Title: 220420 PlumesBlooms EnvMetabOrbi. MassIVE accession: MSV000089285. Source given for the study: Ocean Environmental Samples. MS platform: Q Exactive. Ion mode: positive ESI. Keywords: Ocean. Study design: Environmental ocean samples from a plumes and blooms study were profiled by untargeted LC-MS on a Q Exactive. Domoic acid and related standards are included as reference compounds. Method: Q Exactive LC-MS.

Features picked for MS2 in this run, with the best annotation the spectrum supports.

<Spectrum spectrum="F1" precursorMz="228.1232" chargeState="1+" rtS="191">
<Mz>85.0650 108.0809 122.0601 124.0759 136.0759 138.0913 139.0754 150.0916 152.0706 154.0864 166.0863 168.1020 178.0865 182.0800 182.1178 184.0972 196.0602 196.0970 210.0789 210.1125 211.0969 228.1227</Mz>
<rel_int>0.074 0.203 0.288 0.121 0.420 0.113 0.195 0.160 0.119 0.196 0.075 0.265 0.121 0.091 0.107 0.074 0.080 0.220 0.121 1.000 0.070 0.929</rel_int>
<assignment>"C5H9O+" "C7H10N+" "C7H8NO+" "C7H10NO+" "C8H10NO+ (C3H8O3 lost)" "C8H12NO+ (C3H6O3 lost)" "C8H11O2+ (C3H7NO2 lost)" "C9H12NO+ (C2H6O3 lost)" "C8H10NO2+ (C3H8O2 lost)" "C8H12NO2+ (C3H6O2 lost)" "C9H12NO2+ (C2H6O2 lost)" "C9H14NO2+ (C2H4O2 lost)" "C10H12NO2+ (CH6O2 lost)" "" "C10H16NO2+ (CH2O2 lost)" "C9H14NO3+ (C2H4O lost)" "" "C10H14NO3+ (CH4O lost)" "" "C11H16NO3+ (H2O lost)" "C11H15O4+ (NH3 lost)" "precursor"</assignment>
</Spectrum>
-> Likely formula C11H17NO4 ([M+H]+, ion C11H18NO4+). (p = 0.84)

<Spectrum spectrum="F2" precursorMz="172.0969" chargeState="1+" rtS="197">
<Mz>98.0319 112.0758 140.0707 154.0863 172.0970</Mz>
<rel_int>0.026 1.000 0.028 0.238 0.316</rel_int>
<assignment>"" "C6H10NO+ (C2H4O2 lost)" "" "C8H12NO2+ (H2O lost)" "precursor"</assignment>
</Spectrum>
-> The ion is C8H14NO3+. (p = 1.00)

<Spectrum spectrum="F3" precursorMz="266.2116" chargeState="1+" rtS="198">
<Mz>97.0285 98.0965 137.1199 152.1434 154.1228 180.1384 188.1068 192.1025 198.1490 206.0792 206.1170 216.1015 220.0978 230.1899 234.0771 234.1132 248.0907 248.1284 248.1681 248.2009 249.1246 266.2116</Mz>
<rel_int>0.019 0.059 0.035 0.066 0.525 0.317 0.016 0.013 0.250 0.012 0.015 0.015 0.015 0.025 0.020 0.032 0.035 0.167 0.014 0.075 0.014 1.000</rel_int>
<assignment>"" "C6H12N+" "" "C10H18N+" "C9H16NO+" "C11H18NO+ (C5H10O lost)" "" "" "C11H20NO2+ (C5H8 lost)" "" "" "" "" "C16H24N+ (2 H2O lost)" "" "" "" "" "" "C16H26NO+ (H2O lost)" "" "precursor"</assignment>
</Spectrum>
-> The ion is C16H28NO2+. (p = 0.99)

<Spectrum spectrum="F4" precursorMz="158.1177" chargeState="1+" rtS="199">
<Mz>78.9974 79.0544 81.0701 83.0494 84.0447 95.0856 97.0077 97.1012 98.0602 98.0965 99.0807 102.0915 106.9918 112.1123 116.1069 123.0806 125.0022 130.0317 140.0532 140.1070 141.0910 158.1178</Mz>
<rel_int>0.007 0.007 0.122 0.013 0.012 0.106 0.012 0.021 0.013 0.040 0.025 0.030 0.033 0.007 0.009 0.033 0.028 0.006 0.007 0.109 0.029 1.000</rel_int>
<assignment>"" "C6H7+ (C2H9NO2 lost)" "C6H9+ (C2H7NO2 lost)" "C5H7O+ (C3H9NO lost)" "C4H6NO+ (C4H10O lost)" "C7H11+ (CH5NO2 lost)" "" "C7H13+ (CH3NO2 lost)" "C5H8NO+ (C3H8O lost)" "C6H12N+ (C2H4O2 lost)" "C6H11O+ (C2H5NO lost)" "C5H12NO+ (C3H4O lost)" "" "C7H14N+ (CH2O2 lost)" "C6H14NO+ (C2H2O lost)" "C8H11O+ (H2O + NH3 lost)" "" "" "" "C8H14NO+ (H2O lost)" "C8H13O2+ (NH3 lost)" "precursor"</assignment>
</Spectrum>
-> The ion is C8H16NO2+. (p = 1.00)

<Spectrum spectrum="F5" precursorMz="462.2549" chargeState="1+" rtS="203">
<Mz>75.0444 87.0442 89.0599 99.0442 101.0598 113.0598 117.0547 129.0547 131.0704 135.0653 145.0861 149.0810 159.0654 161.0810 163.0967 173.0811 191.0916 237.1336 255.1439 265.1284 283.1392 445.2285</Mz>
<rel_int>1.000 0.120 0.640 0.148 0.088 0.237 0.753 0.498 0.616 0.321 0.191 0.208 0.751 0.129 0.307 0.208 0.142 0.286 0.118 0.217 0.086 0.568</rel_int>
<assignment>"C3H7O2+" "C4H7O2+" "C4H9O2+" "C5H7O2+" "C5H9O2+" "C6H9O2+" "C5H9O3+" "C6H9O3+" "C6H11O3+" "C5H11O4+" "C7H13O3+" "C6H13O4+" "C7H11O4+" "C7H13O4+" "C7H15O4+" "C8H13O4+" "C8H15O5+" "C10H21O6+" "C10H23O7+" "" "C11H23O8+" "C18H37O12+ (NH3 lost)"</assignment>
</Spectrum>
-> Likely formula C18H36O12 ([M+NH4]+, ion C18H40NO12+). (p = 0.96)

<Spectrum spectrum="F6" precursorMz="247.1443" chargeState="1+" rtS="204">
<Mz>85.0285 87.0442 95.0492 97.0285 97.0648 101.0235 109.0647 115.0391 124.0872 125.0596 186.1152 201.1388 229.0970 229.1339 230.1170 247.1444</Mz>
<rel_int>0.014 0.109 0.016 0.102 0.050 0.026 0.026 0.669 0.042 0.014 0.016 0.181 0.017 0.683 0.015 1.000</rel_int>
<assignment>"" "C4H7O2+" "" "C5H5O2+" "C6H9O+" "" "" "" "" "" "" "C13H17N2+ (CH2O2 lost)" "" "C14H17N2O+ (H2O lost)" "" "precursor"</assignment>
</Spectrum>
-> The ion is C14H19N2O2+. (p = 0.98)

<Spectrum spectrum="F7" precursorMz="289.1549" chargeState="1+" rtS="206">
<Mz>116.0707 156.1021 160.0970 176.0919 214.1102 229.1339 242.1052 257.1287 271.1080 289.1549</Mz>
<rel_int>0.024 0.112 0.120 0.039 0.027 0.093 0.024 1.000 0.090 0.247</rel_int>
<assignment>"" "C8H14NO2+" "C7H14NO3+" "" "" "C14H17N2O+ (C2H4O2 lost)" "" "C15H17N2O2+ (CH4O lost)" "" "precursor"</assignment>
</Spectrum>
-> The ion is C16H21N2O3+. (p = 1.00)

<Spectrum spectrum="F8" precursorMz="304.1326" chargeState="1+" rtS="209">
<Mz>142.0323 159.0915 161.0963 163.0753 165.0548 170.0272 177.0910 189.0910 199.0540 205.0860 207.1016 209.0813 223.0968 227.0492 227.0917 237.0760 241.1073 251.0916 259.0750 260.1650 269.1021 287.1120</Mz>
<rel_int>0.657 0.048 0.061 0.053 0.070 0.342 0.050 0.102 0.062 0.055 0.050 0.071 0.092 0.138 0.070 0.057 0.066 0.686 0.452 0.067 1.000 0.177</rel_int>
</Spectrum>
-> Unknown.

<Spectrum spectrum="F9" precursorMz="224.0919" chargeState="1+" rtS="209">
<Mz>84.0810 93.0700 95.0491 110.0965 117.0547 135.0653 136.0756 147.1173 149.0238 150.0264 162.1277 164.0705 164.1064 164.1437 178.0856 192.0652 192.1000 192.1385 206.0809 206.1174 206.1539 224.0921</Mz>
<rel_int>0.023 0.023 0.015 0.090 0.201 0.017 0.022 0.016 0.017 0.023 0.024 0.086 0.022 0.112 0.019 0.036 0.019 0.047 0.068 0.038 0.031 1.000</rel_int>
<assignment>"C5H10N+" "C7H9+" "C6H7O+" "C7H12N+" "C5H9O3+" "C5H11O4+ (C6H3N lost)" "C8H10NO+ (C3H4O3 lost)" "" "C8H5O3+ (C3H9NO lost)" "" "" "C9H10NO2+ (C2H4O2 lost)" "" "" "C10H12NO2+ (CH2O2 lost)" "C10H10NO3+ (CH4O lost)" "" "" "C11H12NO3+ (H2O lost)" "" "" "precursor"</assignment>
</Spectrum>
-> The ion is C11H14NO4+. (p = 0.98)

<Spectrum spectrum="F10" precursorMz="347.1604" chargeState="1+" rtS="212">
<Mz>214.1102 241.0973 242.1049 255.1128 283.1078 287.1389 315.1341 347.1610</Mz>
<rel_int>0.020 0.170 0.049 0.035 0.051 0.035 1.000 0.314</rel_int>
<assignment>"" "C14H13N2O2+" "" "" "C16H15N2O3+ (C2H8O2 lost)" "" "C17H19N2O4+ (CH4O lost)" "precursor"</assignment>
</Spectrum>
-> The ion is C18H23N2O5+. (p = 1.00)

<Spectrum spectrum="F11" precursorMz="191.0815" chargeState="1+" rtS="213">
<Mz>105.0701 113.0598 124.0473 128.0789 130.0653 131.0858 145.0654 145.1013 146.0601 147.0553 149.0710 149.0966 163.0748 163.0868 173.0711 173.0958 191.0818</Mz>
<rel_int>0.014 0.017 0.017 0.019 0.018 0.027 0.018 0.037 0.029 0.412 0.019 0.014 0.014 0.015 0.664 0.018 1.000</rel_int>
<assignment>"" "" "" "" "" "" "" "" "C9H8NO+ (CH3NO lost)" "C8H7N2O+ (C2H4O lost)" "" "" "" "" "C10H9N2O+ (H2O lost)" "" "precursor"</assignment>
</Spectrum>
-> Likely formula C10H10N2O2 ([M+H]+, ion C10H11N2O2+). (p = 0.88).
Possible structures for C10H10N2O2 [M+H]+ (probability): 3-(2-Hydroxyethyl)quinazolin-4(3H)-one, O=c1c2ccccc2ncn1CCO 10%; 2-[(1S)-1-hydroxyethyl]-1H-quinazolin-4-one, CC(O)c1nc(O)c2ccccc2n1 5%; other 85%

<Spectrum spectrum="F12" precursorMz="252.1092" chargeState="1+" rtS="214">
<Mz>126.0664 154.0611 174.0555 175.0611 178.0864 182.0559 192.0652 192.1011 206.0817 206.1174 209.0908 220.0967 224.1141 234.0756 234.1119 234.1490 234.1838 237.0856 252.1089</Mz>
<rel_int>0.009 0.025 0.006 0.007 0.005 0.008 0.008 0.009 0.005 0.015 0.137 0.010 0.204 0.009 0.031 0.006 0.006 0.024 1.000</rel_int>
<assignment>"C5H8N3O+" "C6H8N3O2+ (C4H6N2O lost)" "" "" "" "C7H8N3O3+ (C3H6N2 lost)" "" "" "" "" "C8H11N5O2+•" "" "C9H14N5O2+ (CO lost)" "" "" "" "" "C9H11N5O3+•" "precursor"</assignment>
</Spectrum>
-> Ion C10H14N5O3+; neutral C10H13N5O3, RDBE 7; structure open.

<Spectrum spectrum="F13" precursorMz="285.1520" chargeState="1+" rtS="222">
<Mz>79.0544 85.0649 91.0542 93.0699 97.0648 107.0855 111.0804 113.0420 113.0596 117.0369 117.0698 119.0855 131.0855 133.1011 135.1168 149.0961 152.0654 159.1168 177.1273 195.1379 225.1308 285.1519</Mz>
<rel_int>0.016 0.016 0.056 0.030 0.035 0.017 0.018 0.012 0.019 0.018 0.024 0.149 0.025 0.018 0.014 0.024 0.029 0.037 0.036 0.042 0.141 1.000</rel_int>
<assignment>"C6H7+" "C5H9O+" "C7H7+" "C7H9+" "C6H9O+" "C8H11+" "C7H11O+" "C6H9S+" "C6H9O2+" "C5H9OS+" "C9H9+" "C9H11+" "C10H11+" "C10H13+" "C10H15+" "C10H13O+" "C9H12S+•" "C12H15+" "C12H17O+" "C12H19O2+ (C3H6OS lost)" "C13H21OS+ (C2H4O2 lost)" "precursor"</assignment>
</Spectrum>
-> Tentative composition C15H25O3S+. (p = 0.85)

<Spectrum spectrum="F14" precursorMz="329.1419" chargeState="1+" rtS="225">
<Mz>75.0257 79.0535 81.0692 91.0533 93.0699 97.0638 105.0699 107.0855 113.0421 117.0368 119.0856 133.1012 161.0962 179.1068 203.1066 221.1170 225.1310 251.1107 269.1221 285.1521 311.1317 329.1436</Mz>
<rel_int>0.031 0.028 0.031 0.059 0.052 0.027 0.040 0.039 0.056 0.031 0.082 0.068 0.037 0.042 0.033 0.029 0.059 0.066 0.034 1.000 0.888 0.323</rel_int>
<assignment>"" "" "" "" "C7H9+" "" "" "" "C6H9S+" "" "C9H11+" "C10H13+" "" "C11H15O2+" "" "" "C13H21OS+" "C14H19O2S+ (C2H6O3 lost)" "" "C15H25O3S+ (CO2 lost)" "C16H23O4S+ (H2O lost)" "precursor"</assignment>
</Spectrum>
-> Formula only (level 4): ion C16H25O5S+; adduct uncertain.

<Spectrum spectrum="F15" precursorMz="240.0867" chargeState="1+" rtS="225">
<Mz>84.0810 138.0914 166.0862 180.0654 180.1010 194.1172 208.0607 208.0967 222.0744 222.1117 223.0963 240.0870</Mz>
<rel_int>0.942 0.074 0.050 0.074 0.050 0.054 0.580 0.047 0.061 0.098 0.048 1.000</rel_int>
<assignment>"C5H10N+" "C8H12NO+" "C9H12NO2+ (C2H2O3 lost)" "C9H10NO3+ (C2H4O2 lost)" "" "" "C10H10NO4+ (CH4O lost)" "" "" "" "" "precursor"</assignment>
</Spectrum>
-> The ion is C11H14NO5+. (p = 0.99)

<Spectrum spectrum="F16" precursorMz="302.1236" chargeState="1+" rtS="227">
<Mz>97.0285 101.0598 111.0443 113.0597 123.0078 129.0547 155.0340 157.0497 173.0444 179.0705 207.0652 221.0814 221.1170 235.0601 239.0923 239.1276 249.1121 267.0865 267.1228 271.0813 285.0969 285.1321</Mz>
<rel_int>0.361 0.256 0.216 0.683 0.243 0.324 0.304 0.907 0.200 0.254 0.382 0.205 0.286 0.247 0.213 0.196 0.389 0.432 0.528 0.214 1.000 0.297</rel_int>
<assignment>"C5H5O2+" "C5H9O2+" "C6H7O2+" "C6H9O2+" "" "C6H9O3+" "C7H7O4+" "C7H9O4+" "C7H9O5+" "C10H11O3+" "C11H11O4+ (C2H9NO3 lost)" "C12H13O4+ (CH7NO3 lost)" "" "C12H11O5+ (CH9NO2 lost)" "C12H15O5+ (CH5NO2 lost)" "" "" "C13H15O6+ (H2O + NH3 lost)" "" "C12H15O7+ (CH5N lost)" "C13H17O7+ (NH3 lost)" ""</assignment>
</Spectrum>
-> Likely formula C13H16O7 ([M+NH4]+, ion C13H20NO7+). (p = 0.98)

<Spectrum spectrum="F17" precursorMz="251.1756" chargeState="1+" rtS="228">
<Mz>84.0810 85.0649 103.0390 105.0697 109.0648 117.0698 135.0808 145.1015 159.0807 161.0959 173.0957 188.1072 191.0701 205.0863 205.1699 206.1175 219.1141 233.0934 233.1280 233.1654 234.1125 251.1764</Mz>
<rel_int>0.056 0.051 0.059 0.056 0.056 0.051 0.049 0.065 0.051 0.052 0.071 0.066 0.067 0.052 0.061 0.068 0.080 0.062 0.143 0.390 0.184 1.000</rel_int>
<assignment>"C5H10N+" "C5H9O+" "" "C8H9+" "C7H9O+" "C9H9+" "C9H11O+" "C11H13+" "C11H11O+ (C3H12N2O lost)" "C11H13O+ (C3H10N2O lost)" "C12H13O+ (C2H10N2O lost)" "C12H14NO+ (C2H9NO lost)" "" "" "C13H21N2+ (CH2O2 lost)" "C12H16NO2+ (C2H7N lost)" "" "" "" "C14H21N2O+ (H2O lost)" "" "precursor"</assignment>
</Spectrum>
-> The ion is C14H23N2O2+. (p = 0.99)

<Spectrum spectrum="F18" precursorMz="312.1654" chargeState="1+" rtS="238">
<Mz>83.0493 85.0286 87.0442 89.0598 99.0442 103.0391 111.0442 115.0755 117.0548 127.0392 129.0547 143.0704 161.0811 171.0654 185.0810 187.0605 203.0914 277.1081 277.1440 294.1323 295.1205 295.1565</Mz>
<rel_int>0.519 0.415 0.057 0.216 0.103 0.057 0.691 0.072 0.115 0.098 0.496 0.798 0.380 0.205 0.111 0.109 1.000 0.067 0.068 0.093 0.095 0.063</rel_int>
<assignment>"C5H7O+" "C4H5O2+" "C4H7O2+" "C4H9O2+" "C5H7O2+" "C4H7O3+" "C6H7O2+" "C6H11O2+" "C5H9O3+" "C6H7O3+" "C6H9O3+" "C7H11O3+" "C7H13O4+" "C8H11O4+" "C9H13O4+" "" "C9H15O5+" "" "" "" "" ""</assignment>
</Spectrum>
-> Likely formula C12H22O8 ([M+NH4]+, ion C12H26NO8+). (p = 1.00)

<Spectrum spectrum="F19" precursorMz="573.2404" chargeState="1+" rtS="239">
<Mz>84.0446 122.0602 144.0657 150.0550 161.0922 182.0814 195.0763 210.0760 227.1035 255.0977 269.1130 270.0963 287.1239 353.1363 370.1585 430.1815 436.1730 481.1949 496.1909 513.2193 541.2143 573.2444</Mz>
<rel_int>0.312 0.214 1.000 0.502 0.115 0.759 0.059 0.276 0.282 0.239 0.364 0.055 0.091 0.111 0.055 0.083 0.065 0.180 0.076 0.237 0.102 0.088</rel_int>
<assignment>"C4H6NO+" "C7H8NO+" "C6H10NO3+" "C8H8NO2+" "C6H13N2O3+" "C9H12NO3+" "C9H11N2O3+" "C10H12NO4+" "C10H15N2O4+" "C11H15N2O5+" "C12H17N2O5+" "" "C12H19N2O6+" "" "" "C18H28N3O9+" "" "C23H31NO10+•" "" "C22H33N4O10+ (C2H4O2 lost)" "C23H33N4O11+ (CH4O lost)" "precursor"</assignment>
</Spectrum>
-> The ion is C24H37N4O12+. (p = 0.91)

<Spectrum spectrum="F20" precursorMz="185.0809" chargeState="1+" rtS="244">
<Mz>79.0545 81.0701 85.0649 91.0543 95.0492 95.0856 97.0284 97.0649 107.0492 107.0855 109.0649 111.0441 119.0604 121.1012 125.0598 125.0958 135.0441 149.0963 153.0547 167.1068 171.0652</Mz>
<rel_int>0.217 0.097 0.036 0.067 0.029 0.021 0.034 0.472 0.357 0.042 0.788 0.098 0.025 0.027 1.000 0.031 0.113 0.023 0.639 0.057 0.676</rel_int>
<assignment>"C6H7+" "C6H9+" "" "C7H7+ (C2H6O4 lost)" "" "" "" "C6H9O+ (C3H4O3 lost)" "C7H7O+ (C2H6O3 lost)" "C8H11+ (CH2O4 lost)" "C7H9O+ (C2H4O3 lost)" "C6H7O2+ (C3H6O2 lost)" "" "" "C7H9O2+ (C2H4O2 lost)" "" "C8H7O2+ (CH6O2 lost)" "" "C8H9O3+ (CH4O lost)" "" "C8H11O4+ (CH2 lost)"</assignment>
</Spectrum>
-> Likely formula C9H12O4 ([M+H]+, ion C9H13O4+). (p = 0.92)

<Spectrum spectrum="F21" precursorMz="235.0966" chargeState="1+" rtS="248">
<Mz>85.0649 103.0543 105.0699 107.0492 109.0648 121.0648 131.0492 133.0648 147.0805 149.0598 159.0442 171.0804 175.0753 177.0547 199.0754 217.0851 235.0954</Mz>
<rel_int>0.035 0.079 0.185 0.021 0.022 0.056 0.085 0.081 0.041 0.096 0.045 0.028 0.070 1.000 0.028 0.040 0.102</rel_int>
<assignment>"" "C8H7+" "C8H9+" "" "" "C8H9O+" "C9H7O+" "C9H9O+" "C10H11O+ (C3H4O3 lost)" "C9H9O2+ (C4H6O2 lost)" "C10H7O2+ (C3H8O2 lost)" "" "C11H11O2+ (C2H4O2 lost)" "C10H9O3+ (C3H6O lost)" "" "" "precursor"</assignment>
</Spectrum>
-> The ion is C13H15O4+. (p = 1.00)

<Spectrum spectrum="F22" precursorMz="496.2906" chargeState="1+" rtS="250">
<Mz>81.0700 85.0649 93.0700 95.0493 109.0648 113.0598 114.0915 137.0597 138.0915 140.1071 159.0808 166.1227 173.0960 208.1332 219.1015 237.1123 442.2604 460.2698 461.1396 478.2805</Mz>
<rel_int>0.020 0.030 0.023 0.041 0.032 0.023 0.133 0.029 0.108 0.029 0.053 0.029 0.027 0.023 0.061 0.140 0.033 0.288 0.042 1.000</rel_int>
<assignment>"" "" "" "C6H7O+" "" "" "C6H12NO+" "" "C8H12NO+" "" "C11H11O+" "" "" "" "C13H15O3+" "C13H17O4+" "" "C26H38NO6+ (2 H2O lost)" "" "C26H40NO7+ (H2O lost)"</assignment>
</Spectrum>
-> The ion is C26H42NO8+. (p = 1.00)

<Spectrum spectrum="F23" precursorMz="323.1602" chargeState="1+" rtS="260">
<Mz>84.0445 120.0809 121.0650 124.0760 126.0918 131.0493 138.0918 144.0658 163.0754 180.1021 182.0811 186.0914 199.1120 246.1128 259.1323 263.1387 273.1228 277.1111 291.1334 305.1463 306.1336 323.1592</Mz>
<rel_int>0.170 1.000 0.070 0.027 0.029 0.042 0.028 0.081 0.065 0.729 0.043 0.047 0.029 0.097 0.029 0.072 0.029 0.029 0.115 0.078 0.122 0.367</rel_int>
<assignment>"C4H6NO+" "C8H10N+" "C8H9O+" "" "" "C9H7O+" "" "C6H10NO3+" "C10H11O2+" "C10H14NO2+" "C9H12NO3+" "C12H12NO+" "" "C14H16NO3+ (C2H7NO2 lost)" "" "C14H19N2O3+ (C2H4O2 lost)" "" "" "C15H19N2O4+ (CH4O lost)" "" "C16H20NO5+ (NH3 lost)" "precursor"</assignment>
</Spectrum>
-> The ion is C16H23N2O5+. (p = 1.00)

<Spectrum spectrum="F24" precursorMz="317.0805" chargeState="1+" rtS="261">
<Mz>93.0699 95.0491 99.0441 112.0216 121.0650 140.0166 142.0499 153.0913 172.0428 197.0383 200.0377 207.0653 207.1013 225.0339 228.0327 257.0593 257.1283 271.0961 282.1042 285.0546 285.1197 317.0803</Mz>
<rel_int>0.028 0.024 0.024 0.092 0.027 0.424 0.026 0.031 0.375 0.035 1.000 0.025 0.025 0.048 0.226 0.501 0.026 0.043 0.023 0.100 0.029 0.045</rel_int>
<assignment>"" "" "" "C5H6NS+" "" "C6H6NOS+" "" "" "C7H10NO2S+" "" "C8H10NO3S+" "" "" "C9H9N2O3S+ (C3H8O3 lost)" "C9H10NO4S+ (C3H7NO2 lost)" "C10H13N2O4S+ (C2H4O2 lost)" "" "" "" "C11H13N2O5S+ (CH4O lost)" "" "precursor"</assignment>
</Spectrum>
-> Likely formula C12H16N2O6S ([M+H]+, ion C12H17N2O6S+). (p = 0.97).
Possible structures for C12H16N2O6S [M+H]+ (probability): COC(=O)CNC(=O)C1CSC2(C(=O)OC)CCC(=O)N12 (in silico) 11%; other 89%

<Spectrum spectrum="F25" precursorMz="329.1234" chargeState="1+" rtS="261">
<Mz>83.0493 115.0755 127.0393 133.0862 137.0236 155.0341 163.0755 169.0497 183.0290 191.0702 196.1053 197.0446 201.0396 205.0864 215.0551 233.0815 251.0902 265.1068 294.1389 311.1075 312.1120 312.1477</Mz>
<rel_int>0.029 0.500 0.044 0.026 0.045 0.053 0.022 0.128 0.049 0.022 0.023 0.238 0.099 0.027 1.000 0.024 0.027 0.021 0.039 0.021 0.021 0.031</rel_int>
<assignment>"" "C6H11O2+" "C6H7O3+" "" "C7H5O3+" "C7H7O4+" "" "C8H9O4+" "C8H7O5+" "" "" "C9H9O5+" "C8H9O6+" "" "C9H11O6+" "" "" "" "" "" "" ""</assignment>
</Spectrum>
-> Likely formula C15H20O8 ([M+H]+, ion C15H21O8+). (p = 0.92)
